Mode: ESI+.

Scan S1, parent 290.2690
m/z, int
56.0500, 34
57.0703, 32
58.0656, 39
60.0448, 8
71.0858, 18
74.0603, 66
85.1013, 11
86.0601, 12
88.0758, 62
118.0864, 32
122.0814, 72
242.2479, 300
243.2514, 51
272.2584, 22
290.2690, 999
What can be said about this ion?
Composition C16H36NO3+; not identified further. Likely class: Organonitrogen compounds. Confidence 0.99. RT = 4.3 min

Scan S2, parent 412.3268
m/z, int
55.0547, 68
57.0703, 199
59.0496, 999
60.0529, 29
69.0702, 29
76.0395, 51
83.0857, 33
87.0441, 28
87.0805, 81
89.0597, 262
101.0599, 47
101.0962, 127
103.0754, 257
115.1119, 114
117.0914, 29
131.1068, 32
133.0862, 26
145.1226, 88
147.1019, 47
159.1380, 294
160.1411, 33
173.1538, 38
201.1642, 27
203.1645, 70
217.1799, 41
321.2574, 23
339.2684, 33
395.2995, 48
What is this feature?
C20H46NO7+; most likely C20H42O7 as [M+NH4]+. No structure assigned. Likely class: Organooxygen compounds. Confidence 0.96. RT = 4.4 min

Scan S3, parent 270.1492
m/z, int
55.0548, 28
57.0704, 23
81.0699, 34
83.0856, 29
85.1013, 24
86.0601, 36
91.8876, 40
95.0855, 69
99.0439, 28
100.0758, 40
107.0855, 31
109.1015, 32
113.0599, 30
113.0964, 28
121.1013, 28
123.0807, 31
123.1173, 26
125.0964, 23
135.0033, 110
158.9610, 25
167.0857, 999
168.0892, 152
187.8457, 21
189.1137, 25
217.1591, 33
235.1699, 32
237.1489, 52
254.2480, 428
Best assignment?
Assigned ions: 167.0857 C13H11+, 95.0855 C7H11+. Composition C17H20NO2+; not identified further. Confidence 0.94. RT = 4.4 min.
Ranked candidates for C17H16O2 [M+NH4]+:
benzhydryl 2-methylprop-2-enoate, C=C(C)C(=O)OC(c1ccccc1)c1ccccc1 (17%)
benzhydryl cyclopropanecarboxylate, O=C(OC(c1ccccc1)c1ccccc1)C1CC1 (5%)
(4-phenylphenyl)methyl 2-methylprop-2-enoate, C=C(C)C(=O)OCc1ccc(-c2ccccc2)cc1 (5%)
benzhydryl (Z)-but-2-enoate, CC=CC(=O)OC(c1ccccc1)c1ccccc1 (5%)
(4-phenylphenyl)methyl but-2-enoate, CC=CC(=O)OCc1ccc(-c2ccccc2)cc1 (4%)
none of these (64%)

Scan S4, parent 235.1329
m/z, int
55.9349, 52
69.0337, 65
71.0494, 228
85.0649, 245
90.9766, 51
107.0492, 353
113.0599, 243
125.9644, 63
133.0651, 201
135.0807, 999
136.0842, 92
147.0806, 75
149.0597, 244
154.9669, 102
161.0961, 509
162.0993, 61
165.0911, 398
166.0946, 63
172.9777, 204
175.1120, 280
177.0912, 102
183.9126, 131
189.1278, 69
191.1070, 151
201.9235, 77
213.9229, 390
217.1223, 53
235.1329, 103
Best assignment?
Fragments: 165.0911 C10H13O2+, 161.0961 C11H13O+, 135.0807 C9H11O+. Composition C14H19O3+; not identified further. Confidence 1.00. RT = 4.4 min

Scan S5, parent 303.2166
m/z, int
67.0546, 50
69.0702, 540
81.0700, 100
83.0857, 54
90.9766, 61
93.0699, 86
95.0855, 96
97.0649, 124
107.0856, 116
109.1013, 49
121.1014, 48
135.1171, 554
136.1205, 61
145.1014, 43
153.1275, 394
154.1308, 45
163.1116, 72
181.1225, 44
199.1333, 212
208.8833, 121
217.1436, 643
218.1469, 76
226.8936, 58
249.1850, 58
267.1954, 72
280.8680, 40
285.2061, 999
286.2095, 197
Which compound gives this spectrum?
C16H31O5+; most likely C16H30O5 as [M+H]+. No structure assigned. Confidence 0.99. RT = 4.4 min.
Ranked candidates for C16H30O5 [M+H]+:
CC(C)(CO)COC(=O)CCCCCCCCCC(=O)O (in silico) (18%)
none of these (82%)

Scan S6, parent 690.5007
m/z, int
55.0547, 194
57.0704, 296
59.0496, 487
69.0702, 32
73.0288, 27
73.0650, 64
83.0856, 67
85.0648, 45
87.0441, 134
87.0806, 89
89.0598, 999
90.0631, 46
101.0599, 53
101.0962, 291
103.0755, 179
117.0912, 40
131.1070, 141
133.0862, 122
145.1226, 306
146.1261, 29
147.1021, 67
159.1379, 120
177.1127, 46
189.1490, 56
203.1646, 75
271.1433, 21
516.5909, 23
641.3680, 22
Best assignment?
C33H72NO13+; most likely C33H68O13 as [M+NH4]+. No structure assigned. Likely class: Organooxygen compounds. Confidence 0.98. RT = 4.5 min

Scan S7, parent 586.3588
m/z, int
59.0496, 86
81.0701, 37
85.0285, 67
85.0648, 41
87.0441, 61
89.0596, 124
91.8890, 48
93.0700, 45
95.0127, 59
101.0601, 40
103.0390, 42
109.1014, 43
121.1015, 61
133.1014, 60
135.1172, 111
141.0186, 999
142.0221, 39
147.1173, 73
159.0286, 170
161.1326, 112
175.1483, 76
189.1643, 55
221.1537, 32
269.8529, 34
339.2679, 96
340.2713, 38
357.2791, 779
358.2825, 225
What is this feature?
C30H52NO10+; most likely C30H48O10 as [M+NH4]+. No structure assigned. Confidence 0.97. RT = 4.5 min.
Ranked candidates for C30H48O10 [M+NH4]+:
hyodeoxycholate 6-O-(beta-glucuronate), CC(CCC(=O)O)C1CCC2C3CC(OC4OC(C(=O)O)C(O)C(O)C4O)C4CC(O)CCC4(C)C3CCC12C (10%)
CC(CCC(=O)O)C1CCC2C3C(O)CC4CC(OC5OC(C(=O)O)C(O)C(O)C5O)CCC4(C)C3CCC12C (10%)
chenodeoxycholoyl-24-O-(beta-glucuronate), CC(CCC(=O)OC1OC(C(=O)O)C(O)C(O)C1O)C1CCC2C3C(O)CC4CC(O)CCC4(C)C3CCC12C (5%)
deoxycholic acid 3-glucuronide, CC(CCC(=O)O)C1CCC2C3CCC4CC(OC5OC(C(=O)O)C(O)C(O)C5O)CCC4(C)C3CC(O)C12C (4%)
none of these (71%)

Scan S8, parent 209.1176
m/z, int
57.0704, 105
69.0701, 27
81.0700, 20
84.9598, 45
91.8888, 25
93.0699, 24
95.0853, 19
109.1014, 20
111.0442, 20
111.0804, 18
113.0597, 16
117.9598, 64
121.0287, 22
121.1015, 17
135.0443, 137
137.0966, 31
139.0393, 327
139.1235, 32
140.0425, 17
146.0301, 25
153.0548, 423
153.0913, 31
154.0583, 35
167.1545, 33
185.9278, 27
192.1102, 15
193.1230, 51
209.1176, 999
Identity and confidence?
Composition C12H17O3+; not identified further. Confidence 0.99. RT = 4.5 min

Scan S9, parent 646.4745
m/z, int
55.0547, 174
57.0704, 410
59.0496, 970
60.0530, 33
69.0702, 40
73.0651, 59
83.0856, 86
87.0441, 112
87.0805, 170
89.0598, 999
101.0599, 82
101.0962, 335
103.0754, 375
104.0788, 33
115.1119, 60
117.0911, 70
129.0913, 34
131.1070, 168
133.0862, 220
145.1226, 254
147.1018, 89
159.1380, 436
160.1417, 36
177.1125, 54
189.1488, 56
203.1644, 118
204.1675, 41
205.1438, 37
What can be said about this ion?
C31H68NO12+; most likely C31H64O12 as [M+NH4]+. No structure assigned. Confidence 1.00. RT = 4.5 min

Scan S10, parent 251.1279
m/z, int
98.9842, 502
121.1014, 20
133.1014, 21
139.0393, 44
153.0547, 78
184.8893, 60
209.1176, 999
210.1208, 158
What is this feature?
Fragments: 209.1176 C12H17O3+, 153.0547 C8H9O3+, 139.0393 C7H7O3+. Composition C14H19O4+; not identified further. Confidence 0.98. RT = 4.5 min.
Ranked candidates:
CCCCCc1oc(CCC(=O)O)c(C(=O)O)c1C as [M+H-H2O]+ (7%)
(7-methoxy-2,2-dimethyl-3,4-dihydrochromen-6-yl) acetate, COc1cc2c(cc1OC(C)=O)CCC(C)(C)O2 as [M+H]+ (3%)
none of these (90%)

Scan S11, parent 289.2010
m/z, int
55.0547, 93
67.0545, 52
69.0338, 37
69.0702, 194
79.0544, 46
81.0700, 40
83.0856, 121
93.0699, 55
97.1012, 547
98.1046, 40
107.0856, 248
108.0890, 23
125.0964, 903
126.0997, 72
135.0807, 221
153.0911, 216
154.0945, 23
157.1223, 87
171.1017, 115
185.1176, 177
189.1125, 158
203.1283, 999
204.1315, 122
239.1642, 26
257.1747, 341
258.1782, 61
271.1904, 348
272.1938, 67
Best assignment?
C15H29O5+; most likely C15H28O5 as [M+H]+. No structure assigned. Likely class: Fatty Acyls. Confidence 1.00. RT = 4.6 min.
Ranked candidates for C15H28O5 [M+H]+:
COC(=O)CCCCCCCC(=O)OCC(C)(C)CO (in silico) (11%)
none of these (89%)

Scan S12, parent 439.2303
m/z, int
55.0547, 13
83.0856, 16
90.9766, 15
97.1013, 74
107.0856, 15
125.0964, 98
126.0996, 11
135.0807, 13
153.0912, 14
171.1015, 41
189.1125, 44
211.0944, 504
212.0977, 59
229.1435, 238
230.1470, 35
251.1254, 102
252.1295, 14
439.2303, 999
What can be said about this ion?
C21H36NaO8+; most likely C21H36O8 as [M+Na]+. No structure assigned. Confidence 0.98. RT = 4.6 min.
Ranked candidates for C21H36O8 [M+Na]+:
9-[2-(8-carboxyoctanoyloxy)propoxy]-9-oxononanoic acid, CC(COC(=O)CCCCCCCC(=O)O)OC(=O)CCCCCCCC(=O)O (50%)
O=C(O)CCCCCCCC(=O)OCCCOC(=O)CCCCCCCC(=O)O (in silico) (3%)
none of these (47%)

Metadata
Sample origin: Homo sapiens
Instrument: Q Exactive
Study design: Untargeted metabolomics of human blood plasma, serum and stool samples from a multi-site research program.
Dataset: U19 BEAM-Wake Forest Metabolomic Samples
